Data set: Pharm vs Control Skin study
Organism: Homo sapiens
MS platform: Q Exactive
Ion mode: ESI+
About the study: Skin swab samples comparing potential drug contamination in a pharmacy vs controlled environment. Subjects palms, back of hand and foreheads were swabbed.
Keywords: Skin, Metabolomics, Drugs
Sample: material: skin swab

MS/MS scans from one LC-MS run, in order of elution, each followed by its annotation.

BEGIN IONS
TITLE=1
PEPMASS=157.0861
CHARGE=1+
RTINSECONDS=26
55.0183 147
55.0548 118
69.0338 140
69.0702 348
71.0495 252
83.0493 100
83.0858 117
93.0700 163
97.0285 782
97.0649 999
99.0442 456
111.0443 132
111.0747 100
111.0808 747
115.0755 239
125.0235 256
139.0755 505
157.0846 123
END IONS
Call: Ion formula C8H13O3+; adduct and structure open. (p = 1.00).
Annotated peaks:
157.0846 = precursor
139.0755 = C8H11O2+ (loss of H2O)
115.0755 = C6H11O2+ (loss of C2H2O)
111.0808 = C7H11O+ (loss of CH2O2)
111.0443 = C6H7O2+ (loss of C2H6O)
99.0442 = C5H7O2+ (loss of C3H6O)
97.0649 = C6H9O+ (loss of C2H4O2)
97.0285 = C5H5O2+ (loss of C3H8O)
93.0700 = C7H9+ (loss of CH2O2 + H2O)
83.0858 = C6H11+ (loss of C2H2O3)
83.0493 = C5H7O+ (loss of C3H6O2)
71.0495 = C4H7O+ (loss of C4H6O2)
69.0702 = C5H9+ (loss of C3H4O3)
69.0338 = C4H5O+ (loss of C4H8O2)
55.0548 = C4H7+ (loss of C4H6O3)
55.0183 = C3H3O+ (loss of C5H10O2)

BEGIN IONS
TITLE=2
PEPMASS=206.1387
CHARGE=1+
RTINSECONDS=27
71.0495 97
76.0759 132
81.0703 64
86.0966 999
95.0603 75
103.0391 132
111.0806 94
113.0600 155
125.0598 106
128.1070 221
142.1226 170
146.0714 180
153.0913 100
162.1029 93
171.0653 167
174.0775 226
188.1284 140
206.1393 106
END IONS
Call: Ion C9H20NO4+, likely [M+H]+ of C9H19NO4; structure open. (p = 0.75).
Annotated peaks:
206.1393 = precursor
188.1284 = C9H18NO3+ (loss of H2O)
153.0913 = C9H13O2+ (loss of 2 H2O + NH3)
142.1226 = C8H16NO+ (loss of CH2O2 + H2O)
128.1070 = C7H14NO+ (loss of C2H6O3)
125.0598 = C7H9O2+ (loss of C2H11NO2)
113.0600 = C6H9O2+ (loss of C3H11NO2)
111.0806 = C7H11O+ (loss of C2H9NO3)
103.0391 = C4H7O3+ (loss of C5H13NO)
86.0966 = C5H12N+ (loss of C4H8O4)
81.0703 = C6H9+ (loss of C3H11NO4)
76.0759 = C3H10NO+ (loss of C6H10O3)
71.0495 = C4H7O+ (loss of C5H13NO3)
Candidates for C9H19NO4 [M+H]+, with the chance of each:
Dexpanthenol, CC(C)(CO)C(O)C(=O)NCCCO 17%
CC(C)CC(NC(C)C(O)O)C(=O)O 12%
CCC(C)C(NC(C)C(O)O)C(=O)O 8%
CC(O)CNC(=O)C(O)C(C)(C)CO (in silico) 3%
something else 60%

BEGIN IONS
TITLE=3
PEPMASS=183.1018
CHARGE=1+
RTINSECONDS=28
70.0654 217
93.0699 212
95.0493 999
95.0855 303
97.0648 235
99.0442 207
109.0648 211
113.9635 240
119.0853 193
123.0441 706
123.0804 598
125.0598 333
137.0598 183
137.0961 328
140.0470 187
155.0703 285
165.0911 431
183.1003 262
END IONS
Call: Precursor ion composition C10H15O3+; no structure assigned.
Annotated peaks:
183.1003 = precursor
165.0911 = C10H13O2+ (loss of H2O)
155.0703 = C8H11O3+ (loss of C2H4)
140.0470 = C7H8O3+•
137.0961 = C9H13O+ (loss of CH2O2)
137.0598 = C8H9O2+ (loss of C2H6O)
125.0598 = C7H9O2+ (loss of C3H6O)
123.0804 = C8H11O+ (loss of C2H4O2)
123.0441 = C7H7O2+ (loss of C3H8O)
119.0853 = C9H11+ (loss of CH2O2 + H2O)
109.0648 = C7H9O+ (loss of C3H6O2)
99.0442 = C5H7O2+ (loss of C5H8O)
97.0648 = C6H9O+ (loss of C4H6O2)
95.0855 = C7H11+ (loss of C3H4O3)
95.0493 = C6H7O+ (loss of C4H8O2)
93.0699 = C7H9+ (loss of C3H6O3)
